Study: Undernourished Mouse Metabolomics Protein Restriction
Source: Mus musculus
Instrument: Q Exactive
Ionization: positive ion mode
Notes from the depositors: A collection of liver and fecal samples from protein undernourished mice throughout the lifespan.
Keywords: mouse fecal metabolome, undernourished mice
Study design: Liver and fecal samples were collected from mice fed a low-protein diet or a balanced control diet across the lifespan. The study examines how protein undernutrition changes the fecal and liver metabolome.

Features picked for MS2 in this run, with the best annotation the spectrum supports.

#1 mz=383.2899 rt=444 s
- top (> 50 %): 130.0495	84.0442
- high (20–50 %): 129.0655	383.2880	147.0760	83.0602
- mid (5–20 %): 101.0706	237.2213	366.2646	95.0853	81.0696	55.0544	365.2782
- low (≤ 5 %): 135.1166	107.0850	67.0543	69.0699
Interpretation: C21H38N2O4, seen as [M+H]+: FA 16:1 amide of glutamine. Double-bond position and branching are not determined.
Assigned peaks: 55.0544: C4H7+ | 67.0543: C5H7+ | 69.0699: C5H9+ | 81.0696: C6H9+ | 83.0602: C4H7N2+ | 84.0442: C4H6NO+ | 95.0853: C7H11+ | 101.0706: C4H9N2O+ | 107.0850: C8H11+ | 129.0655: C5H9N2O2+ | 130.0495: C5H8NO3+ | 135.1166: C10H15+ | 147.0760: C5H11N2O3+ | 383.2880: C21H39N2O4+ precursor

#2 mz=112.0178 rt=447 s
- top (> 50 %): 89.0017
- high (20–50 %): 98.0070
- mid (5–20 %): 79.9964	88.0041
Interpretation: Not annotated.

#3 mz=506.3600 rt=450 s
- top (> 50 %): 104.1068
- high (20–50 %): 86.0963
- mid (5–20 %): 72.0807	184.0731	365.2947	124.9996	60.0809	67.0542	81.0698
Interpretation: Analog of LPC O-18:0; mass difference -4.0313, -H4. Ion C26H53NO6P+, neutral C26H52NO6P. The scaffold is a hypothesis.
Assigned peaks: 60.0809: C3H10N+ | 67.0542: C5H7+ | 81.0698: C6H9+ | 86.0963: C5H12N+ | 104.1068: C5H14NO+ | 124.9996: C2H6O4P+ | 184.0731: C5H15NO4P+

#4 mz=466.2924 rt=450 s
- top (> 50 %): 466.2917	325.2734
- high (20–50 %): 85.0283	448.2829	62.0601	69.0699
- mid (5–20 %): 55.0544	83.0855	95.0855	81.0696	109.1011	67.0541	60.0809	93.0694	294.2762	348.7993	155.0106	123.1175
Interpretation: Lipid: LPE 17:1 (C22H44NO7P, [M+H]+).
Assigned peaks: 55.0544: C4H7+ | 62.0601: C2H8NO+ | 67.0541: C5H7+ | 69.0699: C5H9+ | 81.0696: C6H9+ | 83.0855: C6H11+ | 85.0283: C4H5O2+ | 93.0694: C7H9+ | 95.0855: C7H11+ | 109.1011: C8H13+ | 155.0106: C3H8O5P+ | 325.2734: C20H37O3+ (C2H8NO4P lost) | 466.2917: C22H45NO7P+ precursor

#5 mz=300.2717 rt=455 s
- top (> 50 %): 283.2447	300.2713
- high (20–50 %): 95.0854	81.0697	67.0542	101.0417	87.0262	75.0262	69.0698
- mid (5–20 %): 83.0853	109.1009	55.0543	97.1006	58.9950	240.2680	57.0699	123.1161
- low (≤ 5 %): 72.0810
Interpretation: Ion C18H38NS+, likely [M+H]+ of C18H37NS; structure open.
Assigned peaks: 55.0543: C4H7+ | 57.0699: C4H9+ | 58.9950: C2H3S+ | 67.0542: C5H7+ | 69.0698: C5H9+ | 72.0810: C4H10N+ | 75.0262: C3H7S+ | 81.0697: C6H9+ | 83.0853: C6H11+ | 87.0262: C4H7S+ | 95.0854: C7H11+ | 97.1006: C7H13+ | 101.0417: C5H9S+ (C13H29N lost) | 109.1009: C8H13+ (C10H25NS lost) | 123.1161: C9H15+ (C9H23NS lost) | 240.2680: C16H34N+ (C2H4S lost) | 283.2447: C18H35S+ (NH3 lost) | 300.2713: C18H38NS+ precursor

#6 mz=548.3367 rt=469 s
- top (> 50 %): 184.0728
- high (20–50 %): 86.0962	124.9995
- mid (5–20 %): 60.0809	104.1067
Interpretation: Composition C27H51NO8P+; not identified further.
Assigned peaks: 60.0809: C3H10N+ | 86.0962: C5H12N+ | 104.1067: C5H14NO+ | 124.9995: C2H6O4P+ | 184.0728: C5H15NO4P+

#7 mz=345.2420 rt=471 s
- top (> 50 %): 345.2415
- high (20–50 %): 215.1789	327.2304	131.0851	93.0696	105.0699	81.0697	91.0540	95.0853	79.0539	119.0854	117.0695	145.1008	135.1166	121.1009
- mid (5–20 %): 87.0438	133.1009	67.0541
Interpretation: Ion formula probably C22H33O3+.
Assigned peaks: 67.0541: C5H7+ | 79.0539: C6H7+ | 81.0697: C6H9+ | 87.0438: C4H7O2+ | 91.0540: C7H7+ | 93.0696: C7H9+ | 95.0853: C7H11+ | 105.0699: C8H9+ | 117.0695: C9H9+ | 119.0854: C9H11+ | 121.1009: C9H13+ | 131.0851: C10H11+ | 133.1009: C10H13+ | 135.1166: C10H15+ | 145.1008: C11H13+ | 215.1789: C16H23+ (C6H10O3 lost) | 327.2304: C22H31O2+ (H2O lost) | 345.2415: C22H33O3+ precursor

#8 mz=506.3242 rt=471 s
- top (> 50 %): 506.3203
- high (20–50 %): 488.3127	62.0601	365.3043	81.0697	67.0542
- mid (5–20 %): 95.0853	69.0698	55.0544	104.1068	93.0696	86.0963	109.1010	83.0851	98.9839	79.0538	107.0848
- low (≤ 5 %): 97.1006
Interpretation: Composition C25H49NO7P+; not identified further.
Assigned peaks: 55.0544: C4H7+ | 62.0601: C2H8NO+ | 67.0542: C5H7+ | 69.0698: C5H9+ | 79.0538: C6H7+ | 81.0697: C6H9+ | 83.0851: C6H11+ | 86.0963: C5H12N+ | 93.0696: C7H9+ | 95.0853: C7H11+ | 97.1006: C7H13+ | 98.9839: H4O4P+ | 104.1068: C5H14NO+ | 107.0848: C8H11+ | 109.1010: C8H13+ | 365.3043: C23H41O3+ (C2H8NO4P lost) | 488.3127: C25H47NO6P+ (H2O lost) | 506.3203: C25H49NO7P+ precursor
